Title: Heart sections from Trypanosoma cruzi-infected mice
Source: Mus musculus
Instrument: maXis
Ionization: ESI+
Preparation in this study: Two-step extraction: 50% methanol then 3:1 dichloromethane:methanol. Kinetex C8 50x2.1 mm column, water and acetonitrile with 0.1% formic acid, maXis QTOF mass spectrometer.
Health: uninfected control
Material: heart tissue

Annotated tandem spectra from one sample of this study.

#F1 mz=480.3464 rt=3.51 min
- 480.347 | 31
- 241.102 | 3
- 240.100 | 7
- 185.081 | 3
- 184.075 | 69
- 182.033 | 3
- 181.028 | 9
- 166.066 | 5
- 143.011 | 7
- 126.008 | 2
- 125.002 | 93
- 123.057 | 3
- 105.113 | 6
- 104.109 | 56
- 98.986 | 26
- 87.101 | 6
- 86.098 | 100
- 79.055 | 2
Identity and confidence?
Ion formula C24H51NO6P+; adduct and structure open. Class: Glycerophospholipids. (p = 1.00)

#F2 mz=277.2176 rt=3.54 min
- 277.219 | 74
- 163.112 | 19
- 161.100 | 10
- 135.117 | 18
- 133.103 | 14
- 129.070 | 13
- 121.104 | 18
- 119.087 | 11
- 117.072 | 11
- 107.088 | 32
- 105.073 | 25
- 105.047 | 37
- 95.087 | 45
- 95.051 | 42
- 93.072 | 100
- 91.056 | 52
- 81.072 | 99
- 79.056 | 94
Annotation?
Ion formula C18H29O2+; adduct and structure open. (p = 1.00)

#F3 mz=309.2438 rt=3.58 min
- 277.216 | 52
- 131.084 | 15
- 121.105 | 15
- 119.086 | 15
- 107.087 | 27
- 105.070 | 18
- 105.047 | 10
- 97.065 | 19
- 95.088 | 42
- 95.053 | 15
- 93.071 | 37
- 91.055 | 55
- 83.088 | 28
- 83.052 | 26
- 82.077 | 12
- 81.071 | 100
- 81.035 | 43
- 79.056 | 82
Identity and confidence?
Ion formula C19H33O3+; adduct and structure open. Class: Fatty Acyls. (p = 1.00)

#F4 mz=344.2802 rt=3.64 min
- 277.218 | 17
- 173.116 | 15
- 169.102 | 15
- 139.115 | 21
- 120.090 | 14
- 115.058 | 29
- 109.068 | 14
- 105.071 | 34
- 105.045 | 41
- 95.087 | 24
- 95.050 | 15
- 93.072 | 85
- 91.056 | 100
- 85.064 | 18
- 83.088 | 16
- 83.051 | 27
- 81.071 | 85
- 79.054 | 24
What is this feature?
Ion formula C19H38NO4+; adduct and structure open. (p = 0.92)

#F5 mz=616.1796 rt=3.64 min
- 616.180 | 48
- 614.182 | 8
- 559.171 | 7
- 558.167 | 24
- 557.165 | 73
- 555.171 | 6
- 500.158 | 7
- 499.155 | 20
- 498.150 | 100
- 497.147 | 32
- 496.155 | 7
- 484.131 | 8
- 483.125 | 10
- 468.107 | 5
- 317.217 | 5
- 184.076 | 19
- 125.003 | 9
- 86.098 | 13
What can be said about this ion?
No confident match or formula.

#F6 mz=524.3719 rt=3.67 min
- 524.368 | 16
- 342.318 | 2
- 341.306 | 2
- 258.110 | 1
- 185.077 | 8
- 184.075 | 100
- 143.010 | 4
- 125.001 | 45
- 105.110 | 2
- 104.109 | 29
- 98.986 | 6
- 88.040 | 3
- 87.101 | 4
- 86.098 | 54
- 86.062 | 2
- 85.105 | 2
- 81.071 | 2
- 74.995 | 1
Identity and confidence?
[M+H]+ of LPC 18:0, C26H54NO7P (rule-based lipid annotation). The spectrum gives chain length, not branching or attachment site.

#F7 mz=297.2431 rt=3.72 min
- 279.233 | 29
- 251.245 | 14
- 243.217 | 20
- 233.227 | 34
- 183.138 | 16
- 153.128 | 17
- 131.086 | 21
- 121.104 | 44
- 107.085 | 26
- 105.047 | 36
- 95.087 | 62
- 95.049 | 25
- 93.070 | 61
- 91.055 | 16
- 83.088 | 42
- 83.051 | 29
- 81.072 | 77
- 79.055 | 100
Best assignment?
Ion formula C18H33O3+; adduct and structure open. (p = 1.00)

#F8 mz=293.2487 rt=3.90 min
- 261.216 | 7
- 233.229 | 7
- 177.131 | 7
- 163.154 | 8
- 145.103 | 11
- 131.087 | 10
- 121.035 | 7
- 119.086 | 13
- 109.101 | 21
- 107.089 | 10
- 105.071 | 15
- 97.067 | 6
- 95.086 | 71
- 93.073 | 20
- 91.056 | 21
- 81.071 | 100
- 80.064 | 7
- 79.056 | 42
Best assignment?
Ion formula C19H33O2+; adduct and structure open. (p = 0.99)

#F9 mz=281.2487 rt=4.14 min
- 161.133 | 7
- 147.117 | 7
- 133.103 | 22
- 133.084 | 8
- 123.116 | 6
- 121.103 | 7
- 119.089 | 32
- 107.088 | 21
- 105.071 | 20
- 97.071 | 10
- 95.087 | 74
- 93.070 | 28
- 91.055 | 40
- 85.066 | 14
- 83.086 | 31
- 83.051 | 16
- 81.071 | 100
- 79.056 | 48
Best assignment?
Ion formula C18H33O2+; adduct and structure open. (p = 1.00)

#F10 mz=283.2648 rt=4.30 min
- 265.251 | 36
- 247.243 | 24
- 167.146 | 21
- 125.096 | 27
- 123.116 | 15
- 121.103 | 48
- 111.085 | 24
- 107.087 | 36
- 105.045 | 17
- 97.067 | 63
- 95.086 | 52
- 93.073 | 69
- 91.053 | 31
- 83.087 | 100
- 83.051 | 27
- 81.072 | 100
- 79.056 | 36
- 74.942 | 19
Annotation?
Ion formula C18H35O2+; adduct and structure open. (p = 0.99)

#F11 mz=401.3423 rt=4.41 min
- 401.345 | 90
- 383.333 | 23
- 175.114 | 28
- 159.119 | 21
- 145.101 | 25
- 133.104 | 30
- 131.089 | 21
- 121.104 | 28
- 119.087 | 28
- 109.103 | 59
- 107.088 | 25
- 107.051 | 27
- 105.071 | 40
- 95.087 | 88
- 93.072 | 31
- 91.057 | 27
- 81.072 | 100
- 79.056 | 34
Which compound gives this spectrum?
Likely formula C27H44O2 ([M+H]+, ion C27H45O2+). (p = 0.85).
Structure candidates for C27H44O2 [M+H]+, most likely first: alfacalcidol, C=C1C(=CC=C2CCCC3(C)C2CCC3C(C)CCCC(C)C)CC(O)CC1O 0.41 | 7-Oxocholesterol, CC(C)CCCC(C)C1CCC2C3C(=O)C=C4CC(O)CCC4(C)C3CCC12C 0.15 | CC(C)CCCC(C)C1CCC2C3CCC4CC(=O)C(O)=CC4(C)C3CCC12C 0.10 | CC(C)CCCC(C)C1CCC2C3CCC4CC=C(O)C(=O)C4(C)C3CCC12C 0.06 | other 0.28

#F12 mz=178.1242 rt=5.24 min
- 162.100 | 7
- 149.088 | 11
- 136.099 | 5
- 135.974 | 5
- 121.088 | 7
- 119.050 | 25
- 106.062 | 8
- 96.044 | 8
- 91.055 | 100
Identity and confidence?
Ion formula C11H16NO+; adduct and structure open. (p = 0.99).
Structure candidates for C11H16NO [M]+, most likely first: (2-formylphenyl)methyl-trimethylazanium, C[N+](C)(C)Cc1ccccc1C=O 0.20 | (4-formylphenyl)methyl-trimethylazanium, C[N+](C)(C)Cc1ccc(C=O)cc1 0.20 | trimethyl-(2-oxo-1-phenylethyl)azanium, C[N+](C)(C)C(C=O)c1ccccc1 0.05 | trimethyl(phenacyl)azanium, C[N+](C)(C)CC(=O)c1ccccc1 0.05 | other 0.50

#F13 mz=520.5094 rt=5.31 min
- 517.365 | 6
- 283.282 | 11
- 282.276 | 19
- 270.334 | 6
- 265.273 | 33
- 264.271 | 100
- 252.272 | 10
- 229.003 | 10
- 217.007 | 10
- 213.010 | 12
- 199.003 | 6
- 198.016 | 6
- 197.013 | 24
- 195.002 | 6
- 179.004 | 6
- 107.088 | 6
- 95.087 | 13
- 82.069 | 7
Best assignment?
Cer 18:1;O2/16:0, C34H67NO3, [M+H-H2O]+; ceramide by its class-specific fragments. Double-bond positions are not determined.

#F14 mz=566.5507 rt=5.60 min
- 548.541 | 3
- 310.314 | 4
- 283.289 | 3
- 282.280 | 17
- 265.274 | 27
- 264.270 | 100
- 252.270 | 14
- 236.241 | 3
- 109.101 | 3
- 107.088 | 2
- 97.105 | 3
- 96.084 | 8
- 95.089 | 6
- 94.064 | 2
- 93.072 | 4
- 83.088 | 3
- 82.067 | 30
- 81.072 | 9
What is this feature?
[M+H]+ of Cer 18:1;O2/18:0, C36H71NO3 (rule-based lipid annotation).
